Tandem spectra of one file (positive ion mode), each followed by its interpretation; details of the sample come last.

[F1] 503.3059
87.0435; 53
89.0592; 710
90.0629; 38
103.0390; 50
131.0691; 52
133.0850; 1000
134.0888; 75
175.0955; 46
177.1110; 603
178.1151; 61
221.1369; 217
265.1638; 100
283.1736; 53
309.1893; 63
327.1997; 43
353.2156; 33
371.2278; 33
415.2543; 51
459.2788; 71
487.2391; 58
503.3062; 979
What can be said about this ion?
[M+H]+, C22H46O12, OCCOCCOCCOCCOCCOCCOCCOCCOCCOCCOCCO, undecaethylene glycol [level 2]. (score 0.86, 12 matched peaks). It comes off at 168 s.
Peaks:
- 87.0435 C4H7O2+
- 89.0592 C4H9O2+ (*CCOCCO)
- 131.0691 C6H11O3+
- 133.0850 C6H13O3+ (*CCOCCOCCO)
- 175.0955 C8H15O4+
- 177.1110 C8H17O4+ (*CCOCCOCCOCCO)
- 221.1369 C10H21O5+ (*CCOCCOCCOCCOCCO)
- 265.1638 C12H25O6+ (*CCOCCOCCOCCOCCOCCO)
- 283.1736 C12H27O7+ (*OCCOCCOCCOCCOCCOCCO)
- 327.1997 C14H31O8+ (*OCCOCCOCCOCCOCCOCCOCCO)
- 503.3062 C22H47O12+ (precursor)

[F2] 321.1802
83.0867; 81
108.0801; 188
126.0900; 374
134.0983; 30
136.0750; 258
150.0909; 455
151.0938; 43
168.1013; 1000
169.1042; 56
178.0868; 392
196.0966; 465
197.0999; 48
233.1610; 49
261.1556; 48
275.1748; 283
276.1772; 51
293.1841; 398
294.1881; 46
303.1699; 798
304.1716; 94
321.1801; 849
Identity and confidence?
Composition C17H25N2O4+; not identified further. It comes off at 211 s.
Peaks:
- 108.0801 C7H10N+
- 126.0900 C7H12NO+ (C10H13NO3 lost)
- 136.0750 C8H10NO+ (C9H15NO3 lost)
- 150.0909 C9H12NO+ (C8H13NO3 lost)
- 168.1013 C9H14NO2+ (C8H11NO2 lost)
- 196.0966 C10H14NO3+ (C7H11NO lost)
- 275.1748 C16H23N2O2+ (CH2O2 lost)
- 293.1841 C16H25N2O3+ (CO lost)
- 303.1699 C17H23N2O3+ (H2O lost)
- 321.1801 C17H25N2O4+ (precursor)

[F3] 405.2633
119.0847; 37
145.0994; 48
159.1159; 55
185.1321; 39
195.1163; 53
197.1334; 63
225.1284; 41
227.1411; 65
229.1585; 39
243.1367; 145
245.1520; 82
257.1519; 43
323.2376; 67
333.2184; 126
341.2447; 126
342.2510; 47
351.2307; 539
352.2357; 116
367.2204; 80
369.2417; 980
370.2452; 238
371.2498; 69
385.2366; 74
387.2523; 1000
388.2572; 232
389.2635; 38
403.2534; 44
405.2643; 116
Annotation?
Tentative: 3a-7,12-diketo-cholanic-acid (C24H36O5, [M+H]+), CC(CCC(=O)O)C1CCC2C3C(=O)CC4CC(O)CCC4(C)C3CC(=O)C12C, or a close isomer. The spectrum does not separate it from CC(CCC(=O)O)C1CCC2C3C(=O)C(=O)C4CC(O)CCC4(C)C3CCC12C. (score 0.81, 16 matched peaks). It comes off at 245 s.
Peaks:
- 185.1321 C14H17+
- 195.1163 C15H15+
- 243.1367 C16H19O2+ (C8H18O3 lost)
- 333.2184 C24H29O+ (H8O4 lost)
- 341.2447 C23H33O2+ (CH2O2 + H2O lost)
- 351.2307 C24H31O2+ (3 H2O lost)
- 369.2417 C24H33O3+ (2 H2O lost)
- 387.2523 C24H35O4+ (H2O lost)
- 405.2643 C24H37O5+ (precursor)

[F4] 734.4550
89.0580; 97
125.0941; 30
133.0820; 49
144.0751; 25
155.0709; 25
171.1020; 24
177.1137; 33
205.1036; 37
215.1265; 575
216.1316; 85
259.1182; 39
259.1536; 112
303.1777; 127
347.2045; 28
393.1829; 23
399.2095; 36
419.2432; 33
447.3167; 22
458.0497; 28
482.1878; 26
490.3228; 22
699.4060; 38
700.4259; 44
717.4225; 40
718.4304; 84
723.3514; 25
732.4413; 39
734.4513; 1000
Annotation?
Ion C33H68NO16+, likely [M+NH4]+ of C33H64O16; structure open. It comes off at 240 s.
Structure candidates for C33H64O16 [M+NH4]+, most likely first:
- O=C(O)CCCCCCCC(=O)OCCOCCOCCOCCOCCOCCOCCOCCOCCOCCOCCOCCO (in silico): 0.19
- none of these: 0.81
Peaks:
- 215.1265 C11H19O4+
- 259.1536 C13H23O5+
- 303.1777 C15H27O6+
- 347.2045 C17H31O7+
- 399.2095 C31H27+
- 717.4225 C33H65O16+ (NH3 lost)
- 734.4513 C33H68NO16+ (precursor)

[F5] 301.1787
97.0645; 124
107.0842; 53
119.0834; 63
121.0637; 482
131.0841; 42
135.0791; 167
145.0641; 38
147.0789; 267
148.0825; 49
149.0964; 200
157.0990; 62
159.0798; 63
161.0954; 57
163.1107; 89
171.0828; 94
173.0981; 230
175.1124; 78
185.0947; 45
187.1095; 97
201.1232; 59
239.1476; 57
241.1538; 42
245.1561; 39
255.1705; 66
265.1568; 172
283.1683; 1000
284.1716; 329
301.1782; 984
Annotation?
Ion C19H25O3+, likely [M+H]+ of C19H24O3; structure open. It comes off at 220 s.
Structure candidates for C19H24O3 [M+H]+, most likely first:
- CC12C=CC(=O)C=C1CCC1C2C(O)CC2(C)C(=O)CCC12: 0.15
- CC12C=CC(=O)CC1=CC(O)C1C2CCC2(C)C(=O)CCC12: 0.04
- CC12C=CC(=O)C=C1CCC1C2CC(O)C2(C)C(=O)CCC12: 0.03
- 14-Hydroxyandrosta-1,4-diene-3,17-dione, CC12C=CC(=O)C=C1CCC1C2CCC2(C)C(=O)CCC12O: 0.03
- none of these: 0.75
Peaks:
- 97.0645 C6H9O+
- 107.0842 C8H11+ (C11H14O3 lost)
- 121.0637 C8H9O+ (C11H16O2 lost)
- 131.0841 C10H11+ (C9H14O3 lost)
- 135.0791 C9H11O+ (C10H14O2 lost)
- 147.0789 C10H11O+ (C9H14O2 lost)
- 159.0798 C11H11O+ (C8H14O2 lost)
- 161.0954 C11H13O+ (C8H12O2 lost)
- 163.1107 C11H15O+ (C8H10O2 lost)
- 185.0947 C13H13O+ (C6H12O2 lost)
- 187.1095 C13H15O+ (C6H10O2 lost)
- 265.1568 C19H21O+ (2 H2O lost)
- 283.1683 C19H23O2+ (H2O lost)
- 301.1782 C19H25O3+ (precursor)

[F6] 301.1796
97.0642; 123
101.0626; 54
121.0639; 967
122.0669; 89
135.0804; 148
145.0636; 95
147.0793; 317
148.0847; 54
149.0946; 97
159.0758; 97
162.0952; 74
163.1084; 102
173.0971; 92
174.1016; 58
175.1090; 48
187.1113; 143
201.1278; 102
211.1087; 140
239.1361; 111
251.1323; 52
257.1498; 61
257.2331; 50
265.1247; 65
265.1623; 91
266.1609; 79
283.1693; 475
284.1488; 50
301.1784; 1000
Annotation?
Ion C19H25O3+, likely [M+H]+ of C19H24O3; structure open. It comes off at 217 s.
Structure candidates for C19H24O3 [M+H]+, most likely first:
- CC12C=CC(=O)C=C1CCC1C2C(O)CC2(C)C(=O)CCC12: 0.14
- CC12C=CC(=O)CC1=CC(O)C1C2CCC2(C)C(=O)CCC12: 0.04
- CC12C=CC(=O)C=C1CCC1C2CC(O)C2(C)C(=O)CCC12: 0.03
- 14-Hydroxyandrosta-1,4-diene-3,17-dione, CC12C=CC(=O)C=C1CCC1C2CCC2(C)C(=O)CCC12O: 0.03
- none of these: 0.76
Peaks:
- 97.0642 C6H9O+
- 121.0639 C8H9O+ (C11H16O2 lost)
- 135.0804 C9H11O+ (C10H14O2 lost)
- 145.0636 C10H9O+ (C9H16O2 lost)
- 147.0793 C10H11O+ (C9H14O2 lost)
- 149.0946 C10H13O+ (C9H12O2 lost)
- 187.1113 C13H15O+ (C6H10O2 lost)
- 283.1693 C19H23O2+ (H2O lost)
- 301.1784 C19H25O3+ (precursor)

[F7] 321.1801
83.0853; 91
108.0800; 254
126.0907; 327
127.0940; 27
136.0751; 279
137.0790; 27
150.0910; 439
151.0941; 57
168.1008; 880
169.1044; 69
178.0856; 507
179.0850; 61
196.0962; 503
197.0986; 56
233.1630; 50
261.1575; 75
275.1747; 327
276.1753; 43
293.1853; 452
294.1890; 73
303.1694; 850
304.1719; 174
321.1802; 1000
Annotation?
Composition C17H25N2O4+; not identified further. It comes off at 209 s.
Peaks:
- 83.0853 C6H11+
- 108.0800 C7H10N+
- 126.0907 C7H12NO+ (C10H13NO3 lost)
- 136.0751 C8H10NO+ (C9H15NO3 lost)
- 150.0910 C9H12NO+ (C8H13NO3 lost)
- 168.1008 C9H14NO2+ (C8H11NO2 lost)
- 178.0856 C10H12NO2+ (C7H13NO2 lost)
- 179.0850 C14H11+ (C3H14N2O4 lost)
- 196.0962 C10H14NO3+ (C7H11NO lost)
- 233.1630 C14H21N2O+ (C3H4O3 lost)
- 261.1575 C15H21N2O2+ (C2H4O2 lost)
- 275.1747 C16H23N2O2+ (CH2O2 lost)
- 293.1853 C16H25N2O3+ (CO lost)
- 303.1694 C17H23N2O3+ (H2O lost)
- 321.1802 C17H25N2O4+ (precursor)

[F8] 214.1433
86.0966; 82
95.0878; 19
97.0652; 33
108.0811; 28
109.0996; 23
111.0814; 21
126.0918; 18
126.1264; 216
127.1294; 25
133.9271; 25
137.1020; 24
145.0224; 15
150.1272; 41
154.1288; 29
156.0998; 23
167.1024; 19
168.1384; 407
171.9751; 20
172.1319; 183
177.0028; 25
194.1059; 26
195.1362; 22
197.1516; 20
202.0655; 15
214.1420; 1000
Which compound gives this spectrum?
Ion C11H20NO3+, likely [M+H]+ of C11H19NO3; structure open. It comes off at 225 s.
Structure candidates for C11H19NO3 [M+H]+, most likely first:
- 4-methyl-2-[[(Z)-4-oxopent-2-en-2-yl]amino]pentanoic acid, CC(=O)C=C(C)NC(CC(C)C)C(=O)O: 0.30
- CCC(C)C(NC(C)=CC(C)=O)C(=O)O (in silico): 0.03
- none of these: 0.67
Peaks:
- 86.0966 C5H12N+ (C6H8O3 lost)
- 97.0652 C6H9O+ (C5H11NO2 lost)
- 108.0811 C7H10N+ (C4H10O3 lost)
- 109.0996 C8H13+ (C3H7NO3 lost)
- 126.1264 C8H16N+ (C3H4O3 lost)
- 150.1272 C10H16N+ (CH2O2 + H2O lost)
- 168.1384 C10H18NO+ (CH2O2 lost)
- 172.1319 C9H18NO2+ (C2H2O lost)
- 214.1420 C11H20NO3+ (precursor)

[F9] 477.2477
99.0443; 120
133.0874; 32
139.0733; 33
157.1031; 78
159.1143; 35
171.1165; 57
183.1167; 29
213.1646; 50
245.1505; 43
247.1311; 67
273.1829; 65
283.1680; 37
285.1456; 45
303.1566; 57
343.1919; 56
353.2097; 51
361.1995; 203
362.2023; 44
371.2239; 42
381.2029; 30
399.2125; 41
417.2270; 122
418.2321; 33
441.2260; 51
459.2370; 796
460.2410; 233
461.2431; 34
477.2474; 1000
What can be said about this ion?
Ion C26H37O8+, likely [M+H]+ of C26H36O8; structure open. It comes off at 201 s.
Peaks:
- 99.0443 C5H7O2+
- 171.1165 C13H15+
- 247.1311 C15H19O3+
- 273.1829 C18H25O2+
- 283.1680 C19H23O2+ (C7H14O6 lost)
- 285.1456 C18H21O3+ (C8H16O5 lost)
- 303.1566 C18H23O4+ (C8H14O4 lost)
- 353.2097 C23H29O3+ (C3H8O5 lost)
- 361.1995 C21H29O5+ (C5H8O3 lost)
- 399.2125 C24H31O5+ (C2H6O3 lost)
- 417.2270 C24H33O6+ (C2H4O2 lost)
- 441.2260 C26H33O6+ (2 H2O lost)
- 459.2370 C26H35O7+ (H2O lost)
- 477.2474 C26H37O8+ (precursor)

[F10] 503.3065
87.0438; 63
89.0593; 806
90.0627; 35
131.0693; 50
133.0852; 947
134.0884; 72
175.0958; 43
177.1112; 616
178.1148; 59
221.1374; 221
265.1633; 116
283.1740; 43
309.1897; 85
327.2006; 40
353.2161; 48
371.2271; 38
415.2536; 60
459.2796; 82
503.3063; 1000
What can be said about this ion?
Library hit: undecaethylene glycol; C22H46O12; [M+H]+; OCCOCCOCCOCCOCCOCCOCCOCCOCCOCCOCCO. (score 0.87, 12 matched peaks). It comes off at 169 s.
Peaks:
- 87.0438 C4H7O2+
- 89.0593 C4H9O2+ (*CCOCCO)
- 131.0693 C6H11O3+
- 133.0852 C6H13O3+ (*CCOCCOCCO)
- 175.0958 C8H15O4+
- 177.1112 C8H17O4+ (*CCOCCOCCOCCO)
- 221.1374 C10H21O5+ (*CCOCCOCCOCCOCCO)
- 265.1633 C12H25O6+ (*CCOCCOCCOCCOCCOCCO)
- 283.1740 C12H27O7+ (*OCCOCCOCCOCCOCCOCCO)
- 327.2006 C14H31O8+ (*OCCOCCOCCOCCOCCOCCOCCO)
- 503.3063 C22H47O12+ (precursor)

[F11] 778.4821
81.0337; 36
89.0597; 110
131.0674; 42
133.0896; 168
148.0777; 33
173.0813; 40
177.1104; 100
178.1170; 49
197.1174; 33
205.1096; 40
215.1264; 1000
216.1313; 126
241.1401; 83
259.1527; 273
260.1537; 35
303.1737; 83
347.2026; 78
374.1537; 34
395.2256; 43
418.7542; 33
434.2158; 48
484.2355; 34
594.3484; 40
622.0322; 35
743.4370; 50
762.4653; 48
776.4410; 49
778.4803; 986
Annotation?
Ion C35H72NO17+, likely [M+NH4]+ of C35H68O17; structure open. It comes off at 242 s.
Structure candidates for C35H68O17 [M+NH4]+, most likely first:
- O=C(O)CCCCCCCC(=O)OCCOCCOCCOCCOCCOCCOCCOCCOCCOCCOCCOCCOCCO (in silico): 0.22
- none of these: 0.78
Peaks:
- 89.0597 C4H9O2+
- 177.1104 C8H17O4+
- 215.1264 C11H19O4+
- 259.1527 C13H23O5+
- 303.1737 C22H23O+
- 347.2026 C17H31O7+
- 395.2256 C18H35O9+
- 743.4370 C35H67O16+ (H2O + NH3 lost)
- 778.4803 C35H72NO17+ (precursor)

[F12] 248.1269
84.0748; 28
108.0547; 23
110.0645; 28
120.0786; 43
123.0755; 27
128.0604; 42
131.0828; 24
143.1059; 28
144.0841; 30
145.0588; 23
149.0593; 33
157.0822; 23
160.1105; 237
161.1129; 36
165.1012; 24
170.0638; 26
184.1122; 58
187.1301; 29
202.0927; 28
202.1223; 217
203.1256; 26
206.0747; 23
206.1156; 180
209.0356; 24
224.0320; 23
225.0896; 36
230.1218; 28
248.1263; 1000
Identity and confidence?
Composition C14H18NO3+; not identified further. It comes off at 228 s.
Peaks:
- 128.0604 C10H8+•
- 143.1059 C8H15O2+ (C6H3NO lost)
- 149.0593 C9H9O2+ (C5H9NO lost)
- 160.1105 C11H14N+ (C3H4O3 lost)
- 184.1122 C13H14N+ (CH2O2 + H2O lost)
- 202.1223 C13H16NO+ (CH2O2 lost)
- 206.1156 C12H16NO2+ (C2H2O lost)
- 248.1263 C14H18NO3+ (precursor)

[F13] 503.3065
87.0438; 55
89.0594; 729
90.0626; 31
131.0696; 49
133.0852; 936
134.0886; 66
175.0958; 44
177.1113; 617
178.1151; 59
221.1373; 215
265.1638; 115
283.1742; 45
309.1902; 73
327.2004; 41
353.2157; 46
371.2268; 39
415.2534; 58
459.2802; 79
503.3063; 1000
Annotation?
[M+H]+ of undecaethylene glycol (C22H46O12); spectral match. OCCOCCOCCOCCOCCOCCOCCOCCOCCOCCOCCO. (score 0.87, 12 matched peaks). It comes off at 170 s.
Peaks:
- 87.0438 C4H7O2+
- 89.0594 C4H9O2+ (*CCOCCO)
- 131.0696 C6H11O3+
- 133.0852 C6H13O3+ (*CCOCCOCCO)
- 175.0958 C8H15O4+
- 177.1113 C8H17O4+ (*CCOCCOCCOCCO)
- 221.1373 C10H21O5+ (*CCOCCOCCOCCOCCO)
- 265.1638 C12H25O6+ (*CCOCCOCCOCCOCCOCCO)
- 283.1742 C12H27O7+ (*OCCOCCOCCOCCOCCOCCO)
- 327.2004 C14H31O8+ (*OCCOCCOCCOCCOCCOCCOCCO)
- 503.3063 C22H47O12+ (precursor)

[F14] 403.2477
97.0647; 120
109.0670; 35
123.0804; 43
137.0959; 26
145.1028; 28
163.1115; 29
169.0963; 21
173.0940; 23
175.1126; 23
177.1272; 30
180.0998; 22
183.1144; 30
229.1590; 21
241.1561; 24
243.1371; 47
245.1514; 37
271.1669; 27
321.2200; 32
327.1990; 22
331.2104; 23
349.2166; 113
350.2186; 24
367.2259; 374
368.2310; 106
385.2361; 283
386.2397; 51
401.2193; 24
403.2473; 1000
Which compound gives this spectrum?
Composition C24H35O5+; not identified further. It comes off at 234 s.
Peaks:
- 97.0647 C6H9O+
- 123.0804 C8H11O+
- 137.0959 C9H13O+
- 163.1115 C11H15O+
- 173.0940 C12H13O+
- 177.1272 C12H17O+
- 229.1590 C16H21O+ (C8H14O4 lost)
- 241.1561 C17H21O+ (C7H14O4 lost)
- 243.1371 C16H19O2+ (C8H16O3 lost)
- 245.1514 C16H21O2+ (C8H14O3 lost)
- 271.1669 C18H23O2+ (C6H12O3 lost)
- 321.2200 C23H29O+ (CH6O4 lost)
- 349.2166 C24H29O2+ (3 H2O lost)
- 367.2259 C24H31O3+ (2 H2O lost)
- 385.2361 C24H33O4+ (H2O lost)
- 403.2473 C24H35O5+ (precursor)

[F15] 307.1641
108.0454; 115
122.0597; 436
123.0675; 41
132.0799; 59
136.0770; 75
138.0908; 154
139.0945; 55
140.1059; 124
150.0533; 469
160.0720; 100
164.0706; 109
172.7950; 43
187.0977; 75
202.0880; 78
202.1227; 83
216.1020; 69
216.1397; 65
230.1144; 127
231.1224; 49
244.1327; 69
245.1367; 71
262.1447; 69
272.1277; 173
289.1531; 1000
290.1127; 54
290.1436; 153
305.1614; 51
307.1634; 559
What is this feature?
Ion C16H23N2O4+, likely [M+H]+ of C16H22N2O4; structure open. It comes off at 203 s.
Peaks:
- 122.0597 C7H8NO+ (C9H15NO3 lost)
- 132.0799 C9H10N+ (C7H13NO4 lost)
- 138.0908 C8H12NO+ (C8H11NO3 lost)
- 140.1059 C8H14NO+ (C8H9NO3 lost)
- 150.0533 C8H8NO2+ (C8H15NO2 lost)
- 164.0706 C9H10NO2+ (C7H13NO2 lost)
- 202.1227 C13H16NO+ (C3H7NO3 lost)
- 216.1020 C13H14NO2+ (C3H9NO2 lost)
- 244.1327 C15H18NO2+ (CH5NO2 lost)
- 272.1277 C16H18NO3+ (H2O + NH3 lost)
- 289.1531 C16H21N2O3+ (H2O lost)
- 307.1634 C16H23N2O4+ (precursor)

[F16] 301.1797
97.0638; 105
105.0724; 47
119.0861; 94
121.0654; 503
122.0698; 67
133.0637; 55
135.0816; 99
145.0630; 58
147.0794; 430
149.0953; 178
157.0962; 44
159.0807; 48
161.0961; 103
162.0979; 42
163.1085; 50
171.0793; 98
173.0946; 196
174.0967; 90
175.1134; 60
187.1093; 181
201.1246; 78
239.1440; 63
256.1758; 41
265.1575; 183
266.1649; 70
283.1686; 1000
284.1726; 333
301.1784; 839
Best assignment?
Ion C19H25O3+, likely [M+H]+ of C19H24O3; structure open. It comes off at 222 s.
Structure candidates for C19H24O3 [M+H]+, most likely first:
- CC12C=CC(=O)C=C1CCC1C2C(O)CC2(C)C(=O)CCC12: 0.15
- CC12C=CC(=O)CC1=CC(O)C1C2CCC2(C)C(=O)CCC12: 0.04
- CC12C=CC(=O)C=C1CCC1C2CC(O)C2(C)C(=O)CCC12: 0.03
- 14-Hydroxyandrosta-1,4-diene-3,17-dione, CC12C=CC(=O)C=C1CCC1C2CCC2(C)C(=O)CCC12O: 0.03
- none of these: 0.75
Peaks:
- 97.0638 C6H9O+
- 133.0637 C9H9O+ (C10H16O2 lost)
- 145.0630 C10H9O+ (C9H16O2 lost)
- 147.0794 C10H11O+ (C9H14O2 lost)
- 149.0953 C10H13O+ (C9H12O2 lost)
- 161.0961 C11H13O+ (C8H12O2 lost)
- 171.0793 C12H11O+ (C7H14O2 lost)
- 173.0946 C12H13O+ (C7H12O2 lost)
- 265.1575 C19H21O+ (2 H2O lost)
- 283.1686 C19H23O2+ (H2O lost)
- 301.1784 C19H25O3+ (precursor)

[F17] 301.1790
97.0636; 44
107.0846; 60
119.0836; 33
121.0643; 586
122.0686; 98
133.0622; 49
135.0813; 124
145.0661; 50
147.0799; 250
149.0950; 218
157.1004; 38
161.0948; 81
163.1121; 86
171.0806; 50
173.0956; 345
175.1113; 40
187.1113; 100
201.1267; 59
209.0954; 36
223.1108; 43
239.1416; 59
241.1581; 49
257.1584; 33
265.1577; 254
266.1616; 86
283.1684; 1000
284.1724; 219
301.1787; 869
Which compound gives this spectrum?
Ion C19H25O3+, likely [M+H]+ of C19H24O3; structure open. It comes off at 221 s.
Structure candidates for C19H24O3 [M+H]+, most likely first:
- CC12C=CC(=O)C=C1CCC1C2C(O)CC2(C)C(=O)CCC12: 0.15
- CC12C=CC(=O)CC1=CC(O)C1C2CCC2(C)C(=O)CCC12: 0.04
- CC12C=CC(=O)C=C1CCC1C2CC(O)C2(C)C(=O)CCC12: 0.03
- 14-Hydroxyandrosta-1,4-diene-3,17-dione, CC12C=CC(=O)C=C1CCC1C2CCC2(C)C(=O)CCC12O: 0.03
- none of these: 0.75
Peaks:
- 97.0636 C6H9O+
- 107.0846 C8H11+ (C11H14O3 lost)
- 121.0643 C8H9O+ (C11H16O2 lost)
- 147.0799 C10H11O+ (C9H14O2 lost)
- 149.0950 C10H13O+ (C9H12O2 lost)
- 161.0948 C11H13O+ (C8H12O2 lost)
- 171.0806 C12H11O+ (C7H14O2 lost)
- 173.0956 C12H13O+ (C7H12O2 lost)
- 175.1113 C12H15O+ (C7H10O2 lost)
- 187.1113 C13H15O+ (C6H10O2 lost)
- 201.1267 C14H17O+ (C5H8O2 lost)
- 223.1108 C16H15O+ (C3H10O2 lost)
- 239.1416 C17H19O+ (C2H6O2 lost)
- 241.1581 C17H21O+ (C2H4O2 lost)
- 265.1577 C19H21O+ (2 H2O lost)
- 283.1684 C19H23O2+ (H2O lost)
- 301.1787 C19H25O3+ (precursor)

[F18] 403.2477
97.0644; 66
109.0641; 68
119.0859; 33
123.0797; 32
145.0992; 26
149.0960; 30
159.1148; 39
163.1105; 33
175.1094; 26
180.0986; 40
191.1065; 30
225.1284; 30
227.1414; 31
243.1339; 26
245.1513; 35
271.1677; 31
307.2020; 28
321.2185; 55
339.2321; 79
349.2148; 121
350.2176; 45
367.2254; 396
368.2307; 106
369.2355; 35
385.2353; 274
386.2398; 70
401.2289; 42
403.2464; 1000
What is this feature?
Composition C24H35O5+; not identified further. It comes off at 235 s.
Peaks:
- 97.0644 C6H9O+
- 109.0641 C7H9O+
- 119.0859 C9H11+
- 123.0797 C8H11O+
- 149.0960 C10H13O+
- 163.1105 C11H15O+
- 191.1065 C12H15O2+
- 227.1414 C16H19O+ (C8H16O4 lost)
- 245.1513 C16H21O2+ (C8H14O3 lost)
- 271.1677 C18H23O2+ (C6H12O3 lost)
- 307.2020 C22H27O+ (C2H8O4 lost)
- 321.2185 C23H29O+ (CH6O4 lost)
- 339.2321 C23H31O2+ (CH2O2 + H2O lost)
- 349.2148 C24H29O2+ (3 H2O lost)
- 367.2254 C24H31O3+ (2 H2O lost)
- 385.2353 C24H33O4+ (H2O lost)
- 403.2464 C24H35O5+ (precursor)

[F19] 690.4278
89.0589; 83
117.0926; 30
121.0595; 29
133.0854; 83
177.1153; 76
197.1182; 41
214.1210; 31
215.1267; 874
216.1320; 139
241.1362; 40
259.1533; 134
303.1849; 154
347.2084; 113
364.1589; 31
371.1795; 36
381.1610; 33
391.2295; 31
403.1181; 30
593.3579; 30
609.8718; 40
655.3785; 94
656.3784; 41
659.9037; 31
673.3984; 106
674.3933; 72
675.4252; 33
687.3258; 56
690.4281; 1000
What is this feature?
Ion C31H64NO15+, likely [M+NH4]+ of C31H60O15; structure open. It comes off at 239 s.
Structure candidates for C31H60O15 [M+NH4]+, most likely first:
- O=C(O)CCCCCCCC(=O)OCCOCCOCCOCCOCCOCCOCCOCCOCCOCCOCCO (in silico): 0.19
- none of these: 0.81
Peaks:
- 89.0589 C4H9O2+
- 133.0854 C6H13O3+
- 215.1267 C11H19O4+
- 259.1533 C13H23O5+
- 347.2084 C20H29NO4+•
- 656.3784 C30H58NO14+ (CH6O lost)
- 673.3984 C31H61O15+ (NH3 lost)
- 674.3933 C30H60NO15+ (CH4 lost)
- 690.4281 C31H64NO15+ (precursor)

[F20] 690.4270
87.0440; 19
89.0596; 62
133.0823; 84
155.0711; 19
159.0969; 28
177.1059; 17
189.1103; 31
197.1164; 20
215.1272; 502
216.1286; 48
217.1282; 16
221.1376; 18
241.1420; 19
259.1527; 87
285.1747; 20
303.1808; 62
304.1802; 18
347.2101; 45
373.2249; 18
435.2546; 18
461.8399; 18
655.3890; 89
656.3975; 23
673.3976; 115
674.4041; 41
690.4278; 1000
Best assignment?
Ion C31H64NO15+, likely [M+NH4]+ of C31H60O15; structure open. It comes off at 238 s.
Structure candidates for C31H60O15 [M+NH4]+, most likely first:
- O=C(O)CCCCCCCC(=O)OCCOCCOCCOCCOCCOCCOCCOCCOCCOCCOCCO (in silico): 0.19
- none of these: 0.81
Peaks:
- 89.0596 C4H9O2+
- 189.1103 C9H17O4+
- 197.1164 C11H17O3+
- 215.1272 C11H19O4+
- 259.1527 C13H23O5+
- 303.1808 C18H25NO3+•
- 655.3890 C31H59O14+ (H2O + NH3 lost)
- 673.3976 C31H61O15+ (NH3 lost)
- 690.4278 C31H64NO15+ (precursor)

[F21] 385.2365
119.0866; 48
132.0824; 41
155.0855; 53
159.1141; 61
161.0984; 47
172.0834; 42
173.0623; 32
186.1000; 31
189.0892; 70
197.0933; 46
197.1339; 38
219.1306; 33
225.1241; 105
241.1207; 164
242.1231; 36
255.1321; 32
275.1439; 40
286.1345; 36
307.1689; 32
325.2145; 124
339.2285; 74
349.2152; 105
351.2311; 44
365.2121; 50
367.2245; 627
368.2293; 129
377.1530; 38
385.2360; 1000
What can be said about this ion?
Composition C24H33O4+; not identified further. It comes off at 238 s.
Structure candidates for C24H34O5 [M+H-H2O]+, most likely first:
- CC(CCC(=O)O)C1CCC2C3C(=O)C=C4CC(=O)CCC4(C)C3CC(O)C12C (in silico): 0.08
- CC(CCC(=O)O)C1CCC2C3CC(=O)C4CC(=O)CCC4(C)C3CC(=O)C12C: 0.03
- none of these: 0.89
Peaks:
- 155.0855 C12H11+
- 189.0892 C12H13O2+ (C12H20O2 lost)
- 241.1207 C16H17O2+ (C8H16O2 lost)
- 307.1689 C21H23O2+ (C3H10O2 lost)
- 325.2145 C22H29O2+ (C2H4O2 lost)
- 339.2285 C23H31O2+ (CH2O2 lost)
- 349.2152 C24H29O2+ (2 H2O lost)
- 367.2245 C24H31O3+ (H2O lost)
- 385.2360 C24H33O4+ (precursor)

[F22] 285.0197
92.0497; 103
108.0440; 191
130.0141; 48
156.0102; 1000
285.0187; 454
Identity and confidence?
Sulfachloropyridazine, Nc1ccc(S(=O)(=O)Nc2ccc(Cl)nn2)cc1; C10H9ClN4O2S, [M+H]+. No standard was run. It comes off at 169 s.
Structure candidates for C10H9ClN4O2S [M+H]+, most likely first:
- Sulfachloropyridazine, Nc1ccc(S(=O)(=O)Nc2ccc(Cl)nn2)cc1: 0.90
- Sulfaclozine, Nc1ccc(S(=O)(=O)Nc2cncc(Cl)n2)cc1: 0.04
- none of these: 0.06
Peaks:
- 92.0497 C6H6N+ (*c1ccc(N)cc1)
- 108.0440 C6H6NO+ (C4H4ClN3OS lost)
- 156.0102 C6H6NO2S+ (*S(=O)(=O)c1ccc(N)cc1)
- 285.0187 C10H10ClN4O2S+ (precursor)

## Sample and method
Source: Homo sapiens
MS platform: maXis
Study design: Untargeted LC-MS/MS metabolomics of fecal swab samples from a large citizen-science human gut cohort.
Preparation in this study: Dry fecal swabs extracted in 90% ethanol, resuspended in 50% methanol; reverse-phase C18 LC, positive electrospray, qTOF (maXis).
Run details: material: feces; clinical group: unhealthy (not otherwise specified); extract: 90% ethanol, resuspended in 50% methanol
Data set: AmericanGut3K dataset
MassIVE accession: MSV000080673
